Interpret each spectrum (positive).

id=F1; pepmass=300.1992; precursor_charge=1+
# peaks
300.197  11
284.181  26
283.174  100 C16H27O2S+
224.174  6
223.170  33 C14H23O2+
205.162  18
187.150  39 C14H19+
177.168  12
164.151  20
163.150  98
161.131  9
153.091  10 C9H13O2+
149.097  9 C10H13O+
139.077  26 C8H11O2+
135.116  7
135.079  16
123.117  30 C9H15+
121.102  38 C9H13+
121.066  29 C8H9O+
109.102  16 C8H13+
107.087  23 C8H11+
107.049  6 C7H7O+
95.086  9 C7H11+
94.074  7
93.070  39 C7H9+
83.086  10 C6H11+
81.073  21
79.056  37 C6H7+
Call: Composition C16H30NO2S+; not identified further. RT = 6.6 min

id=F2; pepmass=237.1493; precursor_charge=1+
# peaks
237.149  18 precursor
219.142  3
195.074  3
191.147  4
182.096  8
181.087  100 C10H13O3+
177.128  4 C12H17O+
136.085  7
135.081  34 C9H11O+
Call: Composition C14H21O3+; not identified further. RT = 6.3 min

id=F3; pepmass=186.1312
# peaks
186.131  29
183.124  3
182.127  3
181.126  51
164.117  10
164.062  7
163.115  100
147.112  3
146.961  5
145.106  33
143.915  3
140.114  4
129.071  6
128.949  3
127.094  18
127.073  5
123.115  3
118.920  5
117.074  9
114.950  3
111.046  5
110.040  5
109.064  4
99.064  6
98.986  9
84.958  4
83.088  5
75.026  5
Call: No annotation. RT = 5.6 min

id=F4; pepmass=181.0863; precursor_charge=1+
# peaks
181.087  77 precursor
167.029  7
165.094  4
164.049  7
163.028  6
159.975  9
158.021  5
157.993  4
156.986  2
146.975  3
140.950  5
139.924  4
135.081  100 C9H11O+
135.057  3
123.112  5
123.040  4
121.104  7
120.912  2
119.008  3
107.950  5
106.039  2
97.970  3
96.970  3
Call: Ion C10H13O3+, likely [M+H]+ of C10H12O3; structure open. RT = 6.3 min

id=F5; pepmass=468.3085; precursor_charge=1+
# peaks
468.308  100 precursor
450.297  5
285.243  3 C17H33O3+
258.111  2
185.077  3
184.074  56 C5H15NO4P+
166.062  1
125.000  6 C2H6O4P+
105.111  2
104.108  25 C5H14NO+
86.097  3 C5H12N+
Call: Lipid: LPC 14:0 (C22H46NO7P, [M+H]+). RT = 7.6 min

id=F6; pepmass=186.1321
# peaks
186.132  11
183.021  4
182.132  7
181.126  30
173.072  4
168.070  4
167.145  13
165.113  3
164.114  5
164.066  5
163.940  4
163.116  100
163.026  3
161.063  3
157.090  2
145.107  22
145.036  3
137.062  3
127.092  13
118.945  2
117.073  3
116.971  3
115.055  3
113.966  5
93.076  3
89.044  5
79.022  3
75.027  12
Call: Unassigned. RT = 5.6 min

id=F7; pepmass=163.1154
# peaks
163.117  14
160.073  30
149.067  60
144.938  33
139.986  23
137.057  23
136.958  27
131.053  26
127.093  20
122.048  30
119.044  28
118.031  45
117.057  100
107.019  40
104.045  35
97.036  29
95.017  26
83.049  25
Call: Not annotated. RT = 5.7 min

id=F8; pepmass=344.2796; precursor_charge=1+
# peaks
344.283  100 precursor
337.092  4
325.241  3
320.992  3
314.982  3
285.210  17
283.148  4
274.787  4
248.168  3
244.795  3
237.164  3
237.086  4
233.046  3
232.004  3
206.071  3
204.130  3
183.173  7
166.001  3
159.084  3
144.103  7 C7H14NO2+
142.051  4 C6H8NO3+
140.919  4
134.053  3
129.078  3
125.095  3
93.070  5 C7H9+
85.029  48 C4H5O2+
84.961  3
Call: Composition C19H38NO4+; not identified further. Class: Fatty Acyls. RT = 7.2 min

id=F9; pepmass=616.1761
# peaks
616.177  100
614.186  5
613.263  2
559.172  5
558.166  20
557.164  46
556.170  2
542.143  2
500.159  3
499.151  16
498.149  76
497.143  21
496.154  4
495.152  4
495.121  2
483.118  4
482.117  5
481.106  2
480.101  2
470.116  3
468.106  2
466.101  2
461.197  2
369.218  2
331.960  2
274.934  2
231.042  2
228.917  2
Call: Unassigned. RT = 7.4 min

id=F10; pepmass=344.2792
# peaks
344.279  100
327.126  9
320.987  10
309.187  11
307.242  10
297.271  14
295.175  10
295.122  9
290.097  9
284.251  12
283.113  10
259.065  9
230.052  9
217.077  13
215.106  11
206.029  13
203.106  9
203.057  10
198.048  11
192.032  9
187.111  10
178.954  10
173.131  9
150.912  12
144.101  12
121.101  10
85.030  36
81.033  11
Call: Unassigned. RT = 7.2 min

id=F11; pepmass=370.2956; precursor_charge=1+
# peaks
370.296  100 precursor
340.125  1
327.006  1
311.222  5 C18H31O4+
309.924  1
255.955  1
244.795  1
214.959  1
209.078  1
191.179  1
165.094  1
149.126  1
144.103  3 C7H14NO2+
125.097  1
119.092  1
105.002  1
86.033  2
85.029  45 C4H5O2+
Call: Level 3: CAR 14:1 | C21H39NO4 | [M+H]+. The chain is known only by its carbons and double bonds. RT = 7.6 min

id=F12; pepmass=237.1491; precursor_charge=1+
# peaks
237.150  16 precursor
182.090  7
181.086  100 C10H13O3+
177.128  3
136.083  4
135.081  41 C9H11O+
Call: Composition C14H21O3+; not identified further. RT = 6.3 min

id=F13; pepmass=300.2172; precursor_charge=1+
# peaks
300.218  100 precursor
255.219  1
254.212  7
189.095  2
188.092  34 C8H14NO4+
143.089  2
142.087  15 C7H12NO2+
129.074  5
128.071  52 C6H10NO2+
100.076  4 C5H10NO+
Call: Ion C16H30NO4+, likely [M+H]+ of C16H29NO4; structure open. Class: Carboxylic acids and derivatives. RT = 5.8 min.
Structure candidates for C16H29NO4 [M+H]+, most likely first: 0.22 4-(2-ethylhexoxy)-4-oxo-2-pyrrolidin-1-ylbutanoic acid, CCCCC(CC)COC(=O)CC(C(=O)O)N1CCCC1; 0.08 CCCCC(CC)COC(=O)CCN1CCCC1C(=O)O (in silico); 0.70 none of these

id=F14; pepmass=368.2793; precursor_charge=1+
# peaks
368.280  100 precursor
346.036  1
311.164  2
309.214  4
307.163  2
293.134  2
259.192  1 C14H27O4+
253.144  1
221.132  2
207.176  2 C14H23O+
189.165  4 C14H21+
177.096  1
169.097  2
165.081  1
157.004  2
151.110  2
147.065  2 C6H11O4+
144.103  4 C7H14NO2+
139.079  2
137.100  3
131.088  1
123.042  3
121.066  2 C8H9O+
119.085  1
97.100  1
91.055  2 C7H7+
85.029  20 C4H5O2+
81.069  2 C6H9+
Call: Composition C21H38NO4+; not identified further. Class: Fatty Acyls. RT = 7.1 min

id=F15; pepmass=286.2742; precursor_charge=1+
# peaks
286.275  64 precursor
275.077  3
269.266  17
268.264  100 C17H34NO+
268.194  3
266.181  3
263.057  3
255.999  5
251.960  3
251.220  4
251.058  3
250.991  3
247.088  3
245.914  4
245.046  3
238.918  3
232.066  3
221.962  3
221.028  3
211.098  3
205.068  4
200.929  3
197.114  3
118.083  3
115.076  3
115.036  3
104.072  3
85.067  3
Call: Ion C17H36NO2+, likely [M+H]+ of C17H35NO2; structure open. RT = 7.4 min

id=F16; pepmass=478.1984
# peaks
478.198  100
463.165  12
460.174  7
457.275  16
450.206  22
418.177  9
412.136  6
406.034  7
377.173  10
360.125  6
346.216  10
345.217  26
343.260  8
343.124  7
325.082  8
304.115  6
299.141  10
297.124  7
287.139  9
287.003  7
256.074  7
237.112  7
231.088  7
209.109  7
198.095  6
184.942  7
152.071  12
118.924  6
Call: No confident match or formula. RT = 7.0 min

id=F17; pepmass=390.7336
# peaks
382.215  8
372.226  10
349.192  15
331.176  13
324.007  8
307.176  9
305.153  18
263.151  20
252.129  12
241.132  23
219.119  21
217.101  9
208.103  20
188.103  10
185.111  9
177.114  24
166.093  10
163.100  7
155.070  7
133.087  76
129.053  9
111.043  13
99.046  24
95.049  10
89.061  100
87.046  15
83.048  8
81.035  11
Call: Not annotated. RT = 4.6 min

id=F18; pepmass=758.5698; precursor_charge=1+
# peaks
758.563  18
719.380  9
663.337  7
649.030  6
631.673  10
622.677  7
597.200  6
576.087  7
539.986  6
538.817  6
526.065  6
492.902  6
438.172  6
409.180  5 C21H30O6P+
393.194  5
365.237  6
352.168  6 C18H27NO4P+
335.128  6 C14H24O7P+
283.289  6
280.100  7
227.129  6 C12H19O4+
207.152  7
201.123  7
191.040  6
186.089  6
184.074  100 C5H15NO4P+
125.001  16 C2H6O4P+
87.103  7
Call: phosphatidylcholine; PC 34:2; C42H80NO8P; [M+H]+. Sum composition; the individual chains are not resolved. RT = 7.3 min

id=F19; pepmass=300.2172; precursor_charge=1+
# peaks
300.217  100 precursor
255.216  1
254.211  5
189.097  2
188.092  31 C8H14NO4+
142.087  18 C7H12NO2+
129.074  3
128.071  51 C6H10NO2+
100.076  3 C5H10NO+
Call: Ion C16H30NO4+, likely [M+H]+ of C16H29NO4; structure open. Class: Carboxylic acids and derivatives. RT = 5.8 min.
Structure candidates for C16H29NO4 [M+H]+, most likely first: 0.22 4-(2-ethylhexoxy)-4-oxo-2-pyrrolidin-1-ylbutanoic acid, CCCCC(CC)COC(=O)CC(C(=O)O)N1CCCC1; 0.08 CCCCC(CC)COC(=O)CCN1CCCC1C(=O)O (in silico); 0.70 none of these

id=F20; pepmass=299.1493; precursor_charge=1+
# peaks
166.075  3
165.075  18
147.066  32 C6H11O4+
136.085  11
135.082  100 C9H11O+
130.059  2
129.055  54 C6H9O3+
119.087  6 C9H11+
112.048  3
111.045  17 C6H7O2+
108.090  2
107.086  24 C8H11+
103.040  8 C4H7O3+
99.046  5
87.045  2
85.029  14 C4H5O2+
83.050  18 C5H7O+
Call: Ion C15H23O6+, likely [M+H]+ of C15H22O6; structure open. RT = 4.4 min.
Structure candidates for C15H22O6 [M+H]+, most likely first: 0.17 Cc1ccc(C2OCC(O)C(C(O)C(O)CO)O2)cc1C; 0.08 Cc1ccc(C2OC(CO)C(O)C(C(O)CO)O2)cc1C; 0.06 Cc1ccc(C2OCC(O)C(C(O)C(O)CO)O2)c(C)c1; 0.69 none of these

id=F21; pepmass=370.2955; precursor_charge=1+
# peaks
370.297  100 precursor
353.296  2
352.271  1
348.878  2
346.108  1
323.040  2
315.016  2
313.232  1
311.222  8
287.017  1
267.139  1
267.057  3
200.067  1
192.181  2
181.148  2
172.988  2
157.048  2
147.117  2 C11H15+
147.053  1
144.102  1 C7H14NO2+
140.114  2
131.000  2
129.056  10 C6H9O3+
124.052  2
123.039  2
111.045  1
101.062  2
85.029  36 C4H5O2+
Call: [M+H]+ of CAR 14:1, C21H39NO4 (rule-based lipid annotation). RT = 7.6 min

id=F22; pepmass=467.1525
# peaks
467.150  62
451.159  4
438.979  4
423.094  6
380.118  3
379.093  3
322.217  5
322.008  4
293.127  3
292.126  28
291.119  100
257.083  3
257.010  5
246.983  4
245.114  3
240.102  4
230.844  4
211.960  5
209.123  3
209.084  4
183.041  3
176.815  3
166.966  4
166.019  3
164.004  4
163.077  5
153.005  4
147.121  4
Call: Unknown. RT = 6.1 min

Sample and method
Species: Mus musculus
Acquired on: maXis 4G
Preparation in this study: Plasma extracted with 100% methanol, lyophilized, resuspended in 50:50 methanol:water; undiluted and 10x dilution injected; LC-MS/MS on maXis 4G qTOF.
Study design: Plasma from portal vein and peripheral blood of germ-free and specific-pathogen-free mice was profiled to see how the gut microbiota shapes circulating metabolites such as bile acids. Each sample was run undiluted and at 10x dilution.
Sample: material: peripheral blood plasma; dose: undiluted; extract: methanol; setting: germ-free
Title: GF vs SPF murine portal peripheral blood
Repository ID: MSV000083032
